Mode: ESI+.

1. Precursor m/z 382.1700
• 84.044	131 [C4H6NO+]
• 98.060	104 [C5H8NO+]
• 111.044	111 [C6H7O2+]
• 126.054	437 [C6H8NO2+]
• 138.054	1000 [C7H8NO2+]
• 144.065	343 [C6H10NO3+]
• 168.065	370 [C8H10NO3+]
• 186.075	400 [C8H12NO4+]
• 190.107	288 [C8H16NO4+]
• 204.086	620 [C8H14NO5+]
ID: Likely formula C15H27NO10 ([M+H]+, ion C15H28NO10+). Class: Organooxygen compounds. RT 2.2 min.

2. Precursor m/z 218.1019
• 84.044	466 [C4H6NO+]
• 98.060	163 [C5H8NO+]
• 99.044	537 [C5H7O2+]
• 102.055	166 [C4H8NO2+]
• 116.070	1000 [C5H10NO2+]
• 126.054	495 [C6H8NO2+]
• 138.054	335 [C7H8NO2+]
• 140.070	189 [C7H10NO2+]
• 158.080	222 [C7H12NO3+]
• 182.080	181 [C9H12NO3+]
ID: Composition C9H16NO5+; not identified further. Possibly formed in the source. RT 2.2 min.

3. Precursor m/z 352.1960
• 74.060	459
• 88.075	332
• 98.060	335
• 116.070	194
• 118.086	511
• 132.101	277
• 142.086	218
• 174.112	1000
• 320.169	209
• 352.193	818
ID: Unknown. RT 2.3 min.

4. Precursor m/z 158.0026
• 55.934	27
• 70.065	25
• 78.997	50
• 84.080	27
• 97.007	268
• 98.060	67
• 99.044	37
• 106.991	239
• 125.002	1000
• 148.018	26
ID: No confident match or formula. RT 2.4 min.

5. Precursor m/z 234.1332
• 72.081	646 [C4H10N+]
• 90.055	567 [C3H8NO2+]
• 99.044	1000 [C5H7O2+]
• 128.070	765 [C6H10NO2+]
• 155.070	667 [C8H11O3+]
• 160.096	985 [C7H14NO3+]
• 166.086	824 [C9H12NO2+]
• 170.081	637 [C8H12NO3+]
• 184.096	609 [C9H14NO3+]
• 202.106	693 [C9H16NO4+]
ID: Composition C10H20NO5+; not identified further. RT 2.5 min.

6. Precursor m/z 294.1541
• 74.060	176 [C3H8NO+]
• 84.080	249 [C5H10N+]
• 101.059	150 [C5H9O2+]
• 124.075	211 [C7H10NO+]
• 160.096	147 [C7H14NO3+]
• 168.101	248 [C9H14NO2+]
• 226.106	157 [C11H16NO4+]
• 226.893	214
• 244.117	408 [C11H18NO5+]
• 262.128	1000 [C11H20NO6+]
ID: Likely formula C12H23NO7 ([M+H]+, ion C12H24NO7+). Class: Organooxygen compounds. RT 2.5 min.

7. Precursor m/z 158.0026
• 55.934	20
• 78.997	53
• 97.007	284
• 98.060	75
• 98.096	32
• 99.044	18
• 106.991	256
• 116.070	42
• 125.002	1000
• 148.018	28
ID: Unknown. RT 2.5 min.

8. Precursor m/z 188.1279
• 84.044	253 [C4H6NO+]
• 86.060	130 [C4H8NO+]
• 111.044	148 [C6H7O2+]
• 112.075	536 [C6H10NO+]
• 114.055	196 [C5H8NO2+]
• 126.055	169 [C6H8NO2+]
• 128.070	628 [C6H10NO2+]
• 130.086	1000 [C6H12NO2+]
• 146.081	381 [C6H12NO3+]
• 156.065	157
ID: Likely formula C9H17NO3 ([M+H]+, ion C9H18NO3+). RT 2.6 min.
Possible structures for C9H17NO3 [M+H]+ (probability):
- CC(=O)CC(C)NCCCC(=O)O (36%)
- CC(=O)CC(C)NC(C)(C)C(=O)O (11%)
- none of these (53%)

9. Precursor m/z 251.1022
• 86.096	30
• 101.059	35 [C5H9O2+]
• 123.080	36 [C8H11O+]
• 159.084	25
• 161.107	138 [C10H13N2+]
• 189.101	101 [C11H13N2O+]
• 207.111	26 [C11H15N2O2+]
• 233.091	108 [C12H13N2O3+]
• 245.891	19
• 251.102	1000 [precursor]
ID: Composition C12H15N2O4+; not identified further. RT 2.7 min.

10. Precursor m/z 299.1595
• 138.054	26 [C7H8NO2+]
• 185.091	52 [C8H13N2O3+]
• 208.979	29
• 224.114	33 [C11H16N2O3+•]
• 225.123	41 [C11H17N2O3+]
• 253.117	41 [C12H17N2O4+]
• 255.096	258 [C11H15N2O5+]
• 276.138	27
• 284.136	138 [C13H20N2O5+•]
• 299.159	1000 [precursor]
ID: Likely formula C14H22N2O5 ([M+H]+, ion C14H23N2O5+). RT 2.7 min.

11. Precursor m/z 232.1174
• 84.044	1000 [C4H6NO+]
• 85.028	492 [C4H5O2+]
• 88.039	221 [C3H6NO2+]
• 89.059	249 [C4H9O2+]
• 99.044	225 [C5H7O2+]
• 110.060	248 [C6H8NO+]
• 111.044	225 [C6H7O2+]
• 126.055	874 [C6H8NO2+]
• 138.054	778 [C7H8NO2+]
• 154.049	268 [C7H8NO3+]
ID: Composition C10H18NO5+; not identified further. RT 2.7 min.

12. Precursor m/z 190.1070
• 56.050	98 [C3H6N+]
• 70.065	36
• 88.075	28
• 98.060	875 [C5H8NO+]
• 112.075	37
• 130.086	1000 [C6H12NO2+]
• 158.080	322 [C7H12NO3+]
• 172.096	45 [C8H14NO3+]
• 173.080	38
• 190.106	138 [precursor]
ID: Composition C8H16NO4+; not identified further. Class: Carboxylic acids and derivatives. RT 2.7 min.

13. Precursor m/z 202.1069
• 75.044	947 [C3H7O2+]
• 84.044	1000 [C4H6NO+]
• 85.028	190 [C4H5O2+]
• 88.039	195 [C3H6NO2+]
• 98.060	149 [C5H8NO+]
• 99.044	143 [C5H7O2+]
• 126.055	331 [C6H8NO2+]
• 142.086	288 [C7H12NO2+]
• 143.033	140 [C6H7O4+]
• 202.106	343 [precursor]
ID: Composition C9H16NO4+; not identified further. RT 2.7 min.

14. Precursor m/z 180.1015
• 72.080	22
• 120.080	256 [C8H10N+]
• 122.060	26
• 134.096	427 [C9H12N+]
• 138.091	22
• 148.075	771 [C9H10NO+]
• 162.090	68 [C10H12NO+]
• 162.127	34
• 174.984	98
• 180.101	1000 [precursor]
ID: Likely formula C10H13NO2 ([M+H]+, ion C10H14NO2+). RT 2.7 min.

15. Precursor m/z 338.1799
• 60.044	1000 [C2H6NO+]
• 74.060	440 [C3H8NO+]
• 84.044	864 [C4H6NO+]
• 98.060	413 [C5H8NO+]
• 104.070	664 [C4H10NO2+]
• 128.070	301 [C6H10NO2+]
• 130.086	430 [C6H12NO2+]
• 142.085	369 [C7H12NO2+]
• 160.096	917 [C7H14NO3+]
• 306.153	942 [C13H24NO7+]
ID: Composition C14H28NO8+; not identified further. RT 2.8 min.

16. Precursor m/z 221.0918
• 70.064	32
• 130.065	149 [C9H8N+]
• 132.044	74 [C8H6NO+]
• 157.076	92 [C10H9N2+]
• 158.059	314 [C10H8NO+]
• 175.086	1000 [C10H11N2O+]
• 203.081	257 [C11H11N2O2+]
• 203.117	45
• 204.064	41 [C11H10NO3+]
• 221.092	662 [precursor]
ID: Likely formula C11H12N2O3 ([M+H]+, ion C11H13N2O3+). RT 2.8 min.
Possible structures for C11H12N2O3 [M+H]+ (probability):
- Oxindolylalanine, NC(CC1C(=O)Nc2ccccc21)C(=O)O (37%)
- O=C(O)C1CC2c3ccccc3NOC2N1 (4%)
- 2-(3-amino-2-oxo-3,4-dihydro-1H-quinolin-4-yl)acetic acid, NC1C(=O)Nc2ccccc2C1CC(=O)O (4%)
- O=C(O)C1CC2(O)c3ccccc3NC2N1 (3%)
- none of these (52%)

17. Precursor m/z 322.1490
• 84.044	166 [C4H6NO+]
• 90.055	56 [C3H8NO2+]
• 96.044	57 [C5H6NO+]
• 98.060	81 [C5H8NO+]
• 126.054	249 [C6H8NO2+]
• 138.054	1000 [C7H8NO2+]
• 144.065	252 [C6H10NO3+]
• 168.065	268 [C8H10NO3+]
• 186.075	225 [C8H12NO4+]
• 290.123	93 [C12H20NO7+]
ID: Likely formula C13H23NO8 ([M+H]+, ion C13H24NO8+). Class: Organooxygen compounds. RT 2.9 min.
Possible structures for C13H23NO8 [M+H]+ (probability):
- COC(=O)C(C)OC1C(O)C(CO)OC(OC)C1NC(C)=O (30%)
- CC(=O)NC1C(OCCCCC(=O)O)OC(CO)C(O)C1O (3%)
- none of these (67%)

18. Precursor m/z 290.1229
• 60.044	99 [C2H6NO+]
• 74.060	44 [C3H8NO+]
• 84.044	94 [C4H6NO+]
• 96.044	62 [C5H6NO+]
• 98.060	81 [C5H8NO+]
• 126.055	262 [C6H8NO2+]
• 138.054	1000 [C7H8NO2+]
• 144.065	239 [C6H10NO3+]
• 168.065	177 [C8H10NO3+]
• 186.075	111 [C8H12NO4+]
ID: Composition C12H20NO7+; not identified further. RT 2.9 min.

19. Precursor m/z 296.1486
• 60.044	33 [C2H6NO+]
• 88.039	286 [C3H6NO2+]
• 127.039	30 [C6H7O3+]
• 151.075	35 [C9H11O2+]
• 178.085	53 [C10H12NO2+]
• 194.117	38 [C11H16NO2+]
• 236.127	104 [C13H18NO3+]
• 238.107	122 [C12H16NO4+]
• 278.139	38
• 296.148	1000 [precursor]
ID: Composition C15H22NO5+; not identified further. RT 3.0 min.

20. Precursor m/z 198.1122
• 120.044	34
• 122.060	22
• 123.067	42
• 124.075	19
• 138.055	19
• 138.091	29
• 151.062	139 [C8H9NO2+•]
• 166.086	1000 [C9H12NO2+]
• 180.137	18
• 198.111	75 [precursor]
ID: Likely formula C10H15NO3 ([M+H]+, ion C10H16NO3+). RT 3.0 min.

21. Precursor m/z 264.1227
• 84.044	51 [C4H6NO+]
• 126.055	74 [C6H8NO2+]
• 154.049	110 [C7H8NO3+]
• 169.049	55 [C8H9O4+]
• 172.060	42 [C7H10NO4+]
• 193.986	48
• 218.116	89 [C13H16NO2+]
• 228.101	44 [C14H14NO2+]
• 246.111	358 [C14H16NO3+]
• 264.123	1000 [precursor]
ID: Composition C14H18NO4+; not identified further. RT 3.0 min.

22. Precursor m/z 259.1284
• 60.044	62 [C2H6NO+]
• 70.065	253 [C4H8N+]
• 86.096	60 [C5H12N+]
• 102.055	279 [C4H8NO2+]
• 130.086	1000 [C6H12NO2+]
• 185.091	156 [C8H13N2O3+]
• 199.107	64 [C9H15N2O3+]
• 210.075	273 [C10H12NO4+]
• 225.885	47
• 227.101	107 [C10H15N2O4+]
ID: Likely formula C11H18N2O5 ([M+H]+, ion C11H19N2O5+). RT 3.0 min.

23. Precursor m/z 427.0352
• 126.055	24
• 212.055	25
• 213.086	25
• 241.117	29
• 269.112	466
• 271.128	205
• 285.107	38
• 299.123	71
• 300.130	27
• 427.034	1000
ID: No annotation. RT 3.1 min.

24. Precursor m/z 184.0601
• 106.028	63 [C6H4NO+]
• 124.039	57 [C6H6NO2+]
• 124.075	102
• 124.112	61
• 125.059	56 [C7H9O2+]
• 142.049	726 [C6H8NO3+]
• 142.086	64
• 152.106	367
• 170.044	1000 [C7H8NO4+]
• 184.060	268 [precursor]
ID: Likely formula C8H9NO4 ([M+H]+, ion C8H10NO4+). Class: Pyridines and derivatives. RT 3.1 min.

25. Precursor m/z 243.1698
• 70.065	81 [C4H8N+]
• 72.081	63 [C4H10N+]
• 85.064	68 [C5H9O+]
• 86.096	68 [C5H12N+]
• 99.091	110 [C5H11N2+]
• 100.112	661 [C6H14N+]
• 220.002	73
• 224.974	47
• 225.167	50
• 243.169	1000 [precursor]
ID: Likely formula C12H22N2O3 ([M+H]+, ion C12H23N2O3+). Class: Carboxylic acids and derivatives. RT 3.1 min.

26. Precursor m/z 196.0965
• 91.054	42 [C7H7+ benzyl/tropylium]
• 117.054	15
• 119.049	147 [C8H7O+]
• 136.075	1000 [C8H10NO+ tyrosine immonium]
• 137.059	450 [C8H9O2+]
• 147.043	107 [C9H7O2+]
• 151.075	16 [C9H11O2+]
• 164.070	26
• 179.069	227 [C10H11O3+]
• 196.096	76 [precursor]
ID: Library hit: Tyrosine methyl ester; C10H13NO3; [M+H]+; COC(=O)C(N)Cc1ccc(O)cc1. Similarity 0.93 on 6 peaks. RT 3.1 min.

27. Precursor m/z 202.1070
• 55.934	556
• 83.049	451 [C5H7O+]
• 84.044	1000 [C4H6NO+]
• 90.947	419
• 110.060	403 [C6H8NO+]
• 111.044	506 [C6H7O2+]
• 112.112	546 [C7H14N+]
• 126.054	789 [C6H8NO2+]
• 128.070	946 [C6H10NO2+]
• 142.086	479 [C7H12NO2+]
ID: Composition C9H16NO4+; not identified further. RT 3.2 min.
Possible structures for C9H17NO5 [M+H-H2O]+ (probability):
- COC1OC(C)C(O)C(NC(C)=O)C1O (19%)
- COC1C(O)OC(C)C(NC(C)=O)C1O (5%)
- COC1C(O)C(C)OC(O)C1NC(C)=O (in silico) (4%)
- N-(2,4-dihydroxy-5-methoxy-6-methyloxan-3-yl)acetamide, COC1C(C)OC(O)C(NC(C)=O)C1O (4%)
- none of these (68%)

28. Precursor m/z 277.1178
• 70.065	85 [C4H8N+]
• 72.081	43 [C4H10N+]
• 75.044	65 [C3H7O2+]
• 84.080	45 [C5H10N+]
• 86.096	59 [C5H12N+]
• 136.075	56 [C8H10NO+]
• 231.112	552 [C13H15N2O2+]
• 259.107	501 [C14H15N2O3+]
• 259.141	46
• 277.117	1000 [precursor]
ID: Composition C14H17N2O4+; not identified further. RT 3.2 min.

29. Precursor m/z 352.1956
• 70.065	232 [C4H8N+]
• 74.060	163 [C3H8NO+]
• 84.044	161 [C4H6NO+]
• 86.096	167 [C5H12N+]
• 88.075	267 [C4H10NO+]
• 98.060	183 [C5H8NO+]
• 160.096	1000 [C7H14NO3+]
• 174.112	789 [C8H16NO3+]
• 320.169	282 [C14H26NO7+]
• 334.134	153
ID: Likely formula C15H29NO8 ([M+H]+, ion C15H30NO8+). RT 3.2 min.

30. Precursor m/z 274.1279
• 56.050	369 [C3H6N+]
• 70.065	303 [C4H8N+]
• 74.060	243 [C3H8NO+]
• 84.044	318 [C4H6NO+]
• 84.080	252 [C5H10N+]
• 86.096	384 [C5H12N+]
• 88.075	1000 [C4H10NO+]
• 144.065	288 [C6H10NO3+]
• 161.091	324
• 256.116	215
ID: Likely formula C12H19NO6 ([M+H]+, ion C12H20NO6+). RT 3.2 min.

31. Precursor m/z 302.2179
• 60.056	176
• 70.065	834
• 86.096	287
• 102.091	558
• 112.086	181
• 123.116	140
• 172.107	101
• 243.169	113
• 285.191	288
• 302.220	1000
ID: No confident match or formula. RT 3.2 min.

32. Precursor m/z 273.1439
• 70.065	1000 [C4H8N+]
• 84.044	113 [C4H6NO+]
• 86.096	61 [C5H12N+]
• 116.070	62 [C5H10NO2+]
• 126.055	39
• 130.086	509 [C6H12NO2+]
• 144.065	94 [C6H10NO3+]
• 176.091	271 [C7H14NO4+]
• 256.117	85 [C12H18NO5+]
• 273.144	192 [precursor]
ID: Likely formula C12H20N2O5 ([M+H]+, ion C12H21N2O5+). RT 3.2 min.

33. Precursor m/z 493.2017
• 84.044	62 [C4H6NO+]
• 96.044	35
• 98.060	54 [C5H8NO+]
• 126.054	296 [C6H8NO2+]
• 138.054	1000 [C7H8NO2+]
• 144.065	228 [C6H10NO3+]
• 168.065	382 [C8H10NO3+]
• 186.075	336 [C8H12NO4+]
• 204.086	490 [C8H14NO5+]
• 290.122	27
ID: Composition C20H33N2O12+; not identified further. Class: Organooxygen compounds. RT 3.2 min.

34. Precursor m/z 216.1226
• 98.060	698 [C5H8NO+]
• 113.059	312 [C6H9O2+]
• 124.075	195 [C7H10NO+]
• 125.059	262 [C7H9O2+]
• 140.070	514 [C7H10NO2+]
• 142.086	270 [C7H12NO2+]
• 156.101	420 [C8H14NO2+]
• 166.086	197 [C9H12NO2+]
• 188.069	214
• 216.121	1000 [precursor]
ID: Composition C10H18NO4+; not identified further. RT 3.3 min.

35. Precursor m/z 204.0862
• 70.065	90 [C4H8N+]
• 84.044	283 [C4H6NO+]
• 96.044	109 [C5H6NO+]
• 98.060	115 [C5H8NO+]
• 126.054	472 [C6H8NO2+]
• 126.091	239 [C7H12NO+]
• 138.054	1000 [C7H8NO2+]
• 144.065	336 [C6H10NO3+]
• 154.086	201
• 168.065	114 [C8H10NO3+]
ID: Composition C8H14NO5+; not identified further. May be an in-source fragment of scan 33. RT 3.3 min.

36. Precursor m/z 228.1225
• 80.049	157 [C5H6N+]
• 88.039	194 [C3H6NO2+]
• 95.085	107 [C7H11+]
• 122.096	468 [C8H12N+]
• 126.054	209 [C6H8NO2+]
• 150.091	169 [C9H12NO+]
• 168.101	1000 [C9H14NO2+]
• 210.111	101 [C11H16NO3+]
• 210.147	102
• 228.123	739 [precursor]
ID: Composition C11H18NO4+; not identified further. Class: Carboxylic acids and derivatives. RT 3.3 min.

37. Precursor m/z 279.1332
• 70.065	31 [C4H8N+]
• 84.080	24 [C5H10N+]
• 124.075	41 [C7H10NO+]
• 149.023	29 [C8H5O3+]
• 205.097	29 [C11H13N2O2+]
• 233.129	31
• 247.107	45 [C13H15N2O3+]
• 261.086	26
• 261.122	159 [C14H17N2O3+]
• 279.133	1000 [precursor]
ID: Composition C14H19N2O4+; not identified further. Possibly formed in the source. RT 3.3 min.

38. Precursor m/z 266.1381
• 72.081	35 [C4H10N+]
• 83.049	29 [C5H7O+]
• 84.080	28 [C5H10N+]
• 86.096	51 [C5H12N+]
• 111.044	194 [C6H7O2+]
• 124.075	182 [C7H10NO+]
• 234.115	40
• 248.127	48 [C14H18NO3+]
• 248.165	31
• 266.138	1000 [precursor]
ID: Composition C14H20NO4+; not identified further. RT 3.3 min.

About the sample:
Source given for the study: environmental samples
Extract: PPL solid-phase extraction
Method: laboratory 16
Material: algae extract 45% in marine DOM
Project: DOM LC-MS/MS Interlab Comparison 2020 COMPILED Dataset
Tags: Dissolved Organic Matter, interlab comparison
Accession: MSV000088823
